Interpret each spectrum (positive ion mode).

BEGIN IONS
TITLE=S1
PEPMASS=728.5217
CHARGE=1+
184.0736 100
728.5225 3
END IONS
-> PC 32:3, C40H74NO8P, [M+H]+; phosphatidylcholine by its class-specific fragments.
Peak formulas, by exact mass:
184.0736: C5H15NO4P+
728.5225: C40H75NO8P+ (precursor)

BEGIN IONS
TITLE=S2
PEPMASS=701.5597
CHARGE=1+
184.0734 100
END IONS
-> [M+H]+ of SM 34:2;O2, C39H77N2O6P. Estimated probability 1.00.
Peak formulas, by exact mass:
184.0734: C5H15NO4P+

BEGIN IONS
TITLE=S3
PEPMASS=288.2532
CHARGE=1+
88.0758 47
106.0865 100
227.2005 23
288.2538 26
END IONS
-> [M+H]+ of Lauryl diethanolamide (C16H33NO3); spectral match. CCCCCCCCCCCC(=O)N(CCO)CCO Chain isomers are possible. Class: Lipids and lipid-like molecules / Fatty Acyls.
Peak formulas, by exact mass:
88.0758: C4H10NO+
106.0865: C4H12NO2+ (C12H22O lost)
227.2005: C14H27O2+ (C2H7NO lost)
288.2538: C16H34NO3+ (precursor)

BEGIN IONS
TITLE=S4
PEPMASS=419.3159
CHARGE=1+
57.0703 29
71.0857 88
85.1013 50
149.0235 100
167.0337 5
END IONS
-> Formula only (level 4): ion C26H43O4+; adduct uncertain.
Peak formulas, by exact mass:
57.0703: C4H9+
71.0857: C5H11+
85.1013: C6H13+
149.0235: C8H5O3+
167.0337: C8H7O4+

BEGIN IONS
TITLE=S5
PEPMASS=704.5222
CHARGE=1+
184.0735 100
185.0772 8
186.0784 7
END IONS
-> C38H75NO8P+; most likely C38H74NO8P as [M+H]+. No structure assigned. Class: Glycerophospholipids. Estimated probability 1.00.
Peak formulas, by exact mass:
184.0735: C5H15NO4P+

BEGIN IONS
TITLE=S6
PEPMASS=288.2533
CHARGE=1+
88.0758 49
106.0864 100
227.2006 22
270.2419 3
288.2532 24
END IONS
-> Lauryl diethanolamide, CCCCCCCCCCCC(=O)N(CCO)CCO or a close isomer (C16H33NO3, [M+H]+). Class: Fatty Acyls. Estimated probability 0.99.
Structure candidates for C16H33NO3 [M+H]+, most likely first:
Lauryl diethanolamide, CCCCCCCCCCCC(=O)N(CCO)CCO: 0.16
other: 0.84
Peak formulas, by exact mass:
88.0758: C4H10NO+
106.0864: C4H12NO2+ (C12H22O lost)
227.2006: C14H27O2+ (C2H7NO lost)
288.2532: C16H34NO3+ (precursor)

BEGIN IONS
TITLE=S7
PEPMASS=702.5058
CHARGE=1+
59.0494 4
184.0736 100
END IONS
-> phosphatidylcholine; PC 30:2; C38H72NO8P; [M+H]+.
Peak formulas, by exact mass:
184.0736: C5H15NO4P+

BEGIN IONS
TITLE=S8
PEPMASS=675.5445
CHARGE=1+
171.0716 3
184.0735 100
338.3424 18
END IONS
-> Lipid: SM 32:1;O2 (C37H75N2O6P, [M+H]+). Sum composition; the individual chains are not resolved.
Peak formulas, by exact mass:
184.0735: C5H15NO4P+
338.3424: C22H44NO+

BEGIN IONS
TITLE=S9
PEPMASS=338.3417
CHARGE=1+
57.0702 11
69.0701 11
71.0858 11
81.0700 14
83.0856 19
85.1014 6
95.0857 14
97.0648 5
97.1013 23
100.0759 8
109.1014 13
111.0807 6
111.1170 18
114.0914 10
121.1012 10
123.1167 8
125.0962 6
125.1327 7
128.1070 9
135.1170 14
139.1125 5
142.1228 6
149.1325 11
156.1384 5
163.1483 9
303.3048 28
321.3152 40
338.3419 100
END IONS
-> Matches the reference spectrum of FA 22:1 amide: C22H43NO, ion [M+H]+. Double-bond position and branching are not determined. Compound class: fatty acid amide.
Peak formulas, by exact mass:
57.0702: C4H9+
69.0701: C5H9+
71.0858: C5H11+
81.0700: C6H9+
83.0856: C6H11+
85.1014: C6H13+
95.0857: C7H11+
97.0648: C6H9O+
97.1013: C7H13+
100.0759: C5H10NO+
109.1014: C8H13+
111.0807: C7H11O+
111.1170: C8H15+
114.0914: C6H12NO+
121.1012: C9H13+
123.1167: C9H15+
125.0962: C8H13O+
125.1327: C9H17+
128.1070: C7H14NO+
135.1170: C10H15+
139.1125: C9H15O+ (C13H29N lost)
142.1228: C8H16NO+ (C14H28 lost)
149.1325: C11H17+ (C11H27NO lost)
156.1384: C9H18NO+ (C13H26 lost)
163.1483: C12H19+ (C10H25NO lost)
303.3048: C22H39+ (H2O + NH3 lost)
321.3152: C22H41O+ (NH3 lost)
338.3419: C22H44NO+ (precursor)

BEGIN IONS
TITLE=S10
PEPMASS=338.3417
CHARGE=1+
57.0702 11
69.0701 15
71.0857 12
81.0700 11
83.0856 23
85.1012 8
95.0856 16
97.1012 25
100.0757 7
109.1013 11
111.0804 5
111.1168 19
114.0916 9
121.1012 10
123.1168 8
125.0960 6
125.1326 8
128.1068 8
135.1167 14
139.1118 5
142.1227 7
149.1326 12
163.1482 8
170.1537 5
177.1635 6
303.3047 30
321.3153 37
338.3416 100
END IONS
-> Lipid FA 22:1 amide (C22H43NO, [M+H]+), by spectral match. Belongs to fatty acid amide.
Peak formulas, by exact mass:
57.0702: C4H9+
69.0701: C5H9+
71.0857: C5H11+
81.0700: C6H9+
83.0856: C6H11+
85.1012: C6H13+
95.0856: C7H11+
97.1012: C7H13+
100.0757: C5H10NO+
109.1013: C8H13+
111.0804: C7H11O+
111.1168: C8H15+
114.0916: C6H12NO+
121.1012: C9H13+
123.1168: C9H15+
125.0960: C8H13O+
125.1326: C9H17+
128.1068: C7H14NO+
135.1167: C10H15+
139.1118: C9H15O+ (C13H29N lost)
142.1227: C8H16NO+ (C14H28 lost)
149.1326: C11H17+ (C11H27NO lost)
163.1482: C12H19+ (C10H25NO lost)
170.1537: C10H20NO+ (C12H24 lost)
177.1635: C13H21+ (C9H23NO lost)
303.3047: C22H39+ (H2O + NH3 lost)
321.3153: C22H41O+ (NH3 lost)
338.3416: C22H44NO+ (precursor)

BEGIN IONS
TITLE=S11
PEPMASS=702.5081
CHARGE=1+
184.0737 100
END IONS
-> phosphatidylcholine; PC 30:2; C38H72NO8P; [M+H]+. Only the total of carbons and double bonds is known.
Peak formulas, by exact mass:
184.0737: C5H15NO4P+

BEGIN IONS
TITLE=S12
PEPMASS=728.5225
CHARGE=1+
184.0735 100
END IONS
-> Level 3: PC 32:3 | C40H74NO8P | [M+H]+.
Peak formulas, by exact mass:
184.0735: C5H15NO4P+

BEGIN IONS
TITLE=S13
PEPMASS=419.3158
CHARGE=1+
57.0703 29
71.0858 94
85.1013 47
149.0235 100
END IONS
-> Precursor ion composition C26H43O4+; no structure assigned.
Peak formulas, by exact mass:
57.0703: C4H9+
71.0858: C5H11+
85.1013: C6H13+
149.0235: C8H5O3+

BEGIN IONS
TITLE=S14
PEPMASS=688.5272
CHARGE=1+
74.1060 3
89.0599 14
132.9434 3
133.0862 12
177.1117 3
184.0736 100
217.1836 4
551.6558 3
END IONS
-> [M+H]+ of PC O-30:2, C38H74NO7P (rule-based lipid annotation).
Peak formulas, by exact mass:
184.0736: C5H15NO4P+

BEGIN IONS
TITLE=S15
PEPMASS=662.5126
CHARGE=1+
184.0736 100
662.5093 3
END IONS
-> Level 3: PC O-28:1 | C36H72NO7P | [M+H]+.
Peak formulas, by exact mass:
184.0736: C5H15NO4P+
662.5093: C36H73NO7P+ (precursor)

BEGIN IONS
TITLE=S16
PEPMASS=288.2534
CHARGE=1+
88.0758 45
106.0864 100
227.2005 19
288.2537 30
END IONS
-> [M+H]+ of Lauryl diethanolamide (C16H33NO3); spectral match. CCCCCCCCCCCC(=O)N(CCO)CCO Branching and double-bond position are not determined by this spectrum. Compound class: Fatty Acyls.
Peak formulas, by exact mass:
88.0758: C4H10NO+
106.0864: C4H12NO2+ (C12H22O lost)
227.2005: C14H27O2+ (C2H7NO lost)
288.2537: C16H34NO3+ (precursor)

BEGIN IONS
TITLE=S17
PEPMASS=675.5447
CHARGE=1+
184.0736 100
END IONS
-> C37H76N2O6P+; most likely C37H75N2O6P as [M+H]+. No structure assigned. Estimated probability 0.95.
Peak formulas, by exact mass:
184.0736: C5H15NO4P+

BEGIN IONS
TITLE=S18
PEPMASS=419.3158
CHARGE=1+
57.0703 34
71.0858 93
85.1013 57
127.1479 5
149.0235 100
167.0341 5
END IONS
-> Precursor ion composition C26H43O4+; no structure assigned.
Peak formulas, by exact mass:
57.0703: C4H9+
71.0858: C5H11+
85.1013: C6H13+
127.1479: C9H19+
149.0235: C8H5O3+
167.0341: C8H7O4+

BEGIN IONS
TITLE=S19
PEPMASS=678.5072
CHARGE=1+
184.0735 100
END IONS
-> [M+H]+ of PC 28:0, C36H72NO8P. Estimated probability 0.95.
Peak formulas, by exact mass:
184.0735: C5H15NO4P+

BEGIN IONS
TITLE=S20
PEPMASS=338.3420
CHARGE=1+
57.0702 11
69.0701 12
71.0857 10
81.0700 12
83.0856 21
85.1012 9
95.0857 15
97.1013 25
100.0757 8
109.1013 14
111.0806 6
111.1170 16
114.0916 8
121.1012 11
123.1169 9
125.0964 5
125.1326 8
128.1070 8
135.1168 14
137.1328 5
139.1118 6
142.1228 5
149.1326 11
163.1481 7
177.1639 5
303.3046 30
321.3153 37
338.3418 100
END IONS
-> Lipid FA 22:1 amide (C22H43NO, [M+H]+), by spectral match. Compound class: fatty acid amide.
Peak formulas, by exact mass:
57.0702: C4H9+
69.0701: C5H9+
71.0857: C5H11+
81.0700: C6H9+
83.0856: C6H11+
85.1012: C6H13+
95.0857: C7H11+
97.1013: C7H13+
100.0757: C5H10NO+
109.1013: C8H13+
111.0806: C7H11O+
111.1170: C8H15+
114.0916: C6H12NO+
121.1012: C9H13+
123.1169: C9H15+
125.0964: C8H13O+
125.1326: C9H17+
128.1070: C7H14NO+
135.1168: C10H15+
137.1328: C10H17+
139.1118: C9H15O+ (C13H29N lost)
142.1228: C8H16NO+ (C14H28 lost)
149.1326: C11H17+ (C11H27NO lost)
163.1481: C12H19+ (C10H25NO lost)
177.1639: C13H21+ (C9H23NO lost)
303.3046: C22H39+ (H2O + NH3 lost)
321.3153: C22H41O+ (NH3 lost)
338.3418: C22H44NO+ (precursor)

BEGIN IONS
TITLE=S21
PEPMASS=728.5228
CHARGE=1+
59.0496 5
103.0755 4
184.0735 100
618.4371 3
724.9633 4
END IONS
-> Fragments are those of a phosphatidylcholine. Mass fits PC 32:3, C40H74NO8P, as [M+H]+.
Peak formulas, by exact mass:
59.0496: C3H7O+
184.0735: C5H15NO4P+

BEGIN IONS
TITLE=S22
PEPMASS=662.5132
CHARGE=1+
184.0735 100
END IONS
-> Level 3: PC O-28:1 | C36H72NO7P | [M+H]+.
Peak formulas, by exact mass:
184.0735: C5H15NO4P+

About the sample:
Species: Homo sapiens
Mass spectrometer: Thermo Q Exactive Orbitrap
Study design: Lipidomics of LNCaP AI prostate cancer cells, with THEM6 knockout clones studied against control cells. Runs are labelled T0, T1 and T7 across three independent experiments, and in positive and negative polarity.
Extract: butanol-methanol (1:1)
Material: LNCaP AI cells
Method: positive polarity, reversed-phase C18
Strain: LNCaP AI
Sample: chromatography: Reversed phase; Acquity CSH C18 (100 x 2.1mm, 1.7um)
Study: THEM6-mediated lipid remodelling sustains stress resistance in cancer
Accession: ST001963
